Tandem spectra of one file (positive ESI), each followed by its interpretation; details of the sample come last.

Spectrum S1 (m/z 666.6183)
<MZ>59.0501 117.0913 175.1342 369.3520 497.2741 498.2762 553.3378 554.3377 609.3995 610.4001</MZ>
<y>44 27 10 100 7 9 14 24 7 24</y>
<label>"C3H7O+" "C6H13O2+" "" "C27H45+" "" "" "" "" "" ""</label>
-> Likely formula C45H76O2 ([M+NH4]+, ion C45H80NO2+). Class: Steroids and steroid derivatives. tR 1374 s. Collision energy 20.

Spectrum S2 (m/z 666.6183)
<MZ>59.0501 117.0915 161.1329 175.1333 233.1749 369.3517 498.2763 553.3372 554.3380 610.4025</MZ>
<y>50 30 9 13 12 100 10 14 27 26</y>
<label>"C3H7O+" "C6H13O2+" "C12H17+" "" "" "C27H45+" "" "" "" ""</label>
-> [M+NH4]+ of CE 18:2, C45H76O2. tR 1376 s. Collision energy 20.

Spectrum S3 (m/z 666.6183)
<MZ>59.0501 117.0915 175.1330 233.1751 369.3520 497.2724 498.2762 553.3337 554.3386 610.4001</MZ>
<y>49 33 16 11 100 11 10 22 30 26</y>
<label>"C3H7O+" "C6H13O2+" "" "" "C27H45+" "" "" "" "" ""</label>
-> [M+NH4]+ of CE 18:2, C45H76O2. tR 1378 s. Collision energy 20.

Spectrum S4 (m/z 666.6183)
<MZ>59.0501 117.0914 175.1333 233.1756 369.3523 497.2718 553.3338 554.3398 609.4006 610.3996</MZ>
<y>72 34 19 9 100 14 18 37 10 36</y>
<label>"C3H7O+" "C6H13O2+" "" "" "C27H45+" "" "" "" "" ""</label>
-> [M+NH4]+ of CE 18:2, C45H76O2. tR 1382 s. Collision energy 20.

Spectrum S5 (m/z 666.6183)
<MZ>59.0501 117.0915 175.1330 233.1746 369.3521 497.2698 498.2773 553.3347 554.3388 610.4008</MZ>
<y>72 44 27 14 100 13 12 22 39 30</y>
<label>"C3H7O+" "C6H13O2+" "" "" "C27H45+" "" "" "" "" ""</label>
-> [M+NH4]+ of CE 18:2, C45H76O2. tR 1384 s. Collision energy 20.

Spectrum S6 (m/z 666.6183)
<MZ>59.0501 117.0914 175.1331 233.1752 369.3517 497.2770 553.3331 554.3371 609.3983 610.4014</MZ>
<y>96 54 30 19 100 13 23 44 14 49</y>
<label>"C3H7O+" "C6H13O2+" "" "" "C27H45+" "" "" "" "" ""</label>
-> Likely formula C45H76O2 ([M+NH4]+, ion C45H80NO2+). tR 1386 s. Collision energy 20.

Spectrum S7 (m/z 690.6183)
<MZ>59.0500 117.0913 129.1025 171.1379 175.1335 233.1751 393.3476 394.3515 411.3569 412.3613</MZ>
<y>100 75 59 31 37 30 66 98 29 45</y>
<label>"C3H7O+" "C6H13O2+" "" "C10H19O2+" "" "" "" "" "C27H48NaO+" "C28H46NO+"</label>
-> Ion formula C45H81NNaO2+; adduct and structure open. This ion alone may not settle the call. tR 1495 s. Collision energy 20.

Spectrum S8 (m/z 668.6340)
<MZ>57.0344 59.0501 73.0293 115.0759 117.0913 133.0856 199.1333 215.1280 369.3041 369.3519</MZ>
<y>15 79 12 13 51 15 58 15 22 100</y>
<label>"C3H5O+" "C3H7O+" "C3H5O2+" "C6H11O2+" "C6H13O2+" "" "" "" "" "C27H45+"</label>
-> Ion formula C45H82NO2+; adduct and structure open. tR 1496 s. Collision energy 20.

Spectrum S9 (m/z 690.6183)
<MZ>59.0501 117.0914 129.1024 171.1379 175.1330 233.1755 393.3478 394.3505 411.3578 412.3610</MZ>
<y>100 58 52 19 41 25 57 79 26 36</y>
<label>"C3H7O+" "C6H13O2+" "" "C10H19O2+" "" "" "" "C28H44N+" "C27H48NaO+" "C28H46NO+"</label>
-> Ion formula C45H81NNaO2+; adduct and structure open. This ion alone may not settle the call. tR 1497 s. Collision energy 20.

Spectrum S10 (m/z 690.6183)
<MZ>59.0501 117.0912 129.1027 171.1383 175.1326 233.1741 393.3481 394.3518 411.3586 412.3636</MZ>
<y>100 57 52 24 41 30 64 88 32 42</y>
<label>"C3H7O+" "C6H13O2+" "" "C10H19O2+" "" "" "" "" "" ""</label>
-> Ion formula C45H81NNaO2+; adduct and structure open. This ion alone may not settle the call. tR 1499 s. Collision energy 20.

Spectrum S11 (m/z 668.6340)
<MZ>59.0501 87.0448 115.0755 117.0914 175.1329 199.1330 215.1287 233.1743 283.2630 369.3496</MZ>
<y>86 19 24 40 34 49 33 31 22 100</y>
<label>"C3H7O+" "C4H7O2+" "C6H11O2+" "C6H13O2+" "" "" "" "" "C18H35O2+" "C27H45+"</label>
-> Ion formula C45H82NO2+; adduct and structure open. Class: Steroids and steroid derivatives. tR 1500 s. Collision energy 20.

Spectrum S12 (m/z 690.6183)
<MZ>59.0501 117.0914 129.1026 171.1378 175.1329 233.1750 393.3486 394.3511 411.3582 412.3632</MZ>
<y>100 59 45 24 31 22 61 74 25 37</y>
<label>"C3H7O+" "C6H13O2+" "" "C10H19O2+" "" "" "" "" "" ""</label>
-> Ion formula C45H81NNaO2+; adduct and structure open. This ion alone may not settle the call. tR 1500 s. Collision energy 20.

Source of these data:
Organism or sample type: Homo sapiens
Mass spectrometer: Thermo Q Exactive Plus Orbitrap
Sample metadata: clinical group: lean; material: adipose tissue; depot location: Subcutaneous
Project: AdipoAtlas: A Reference Lipidome for Human White Adipose Tissue
Repository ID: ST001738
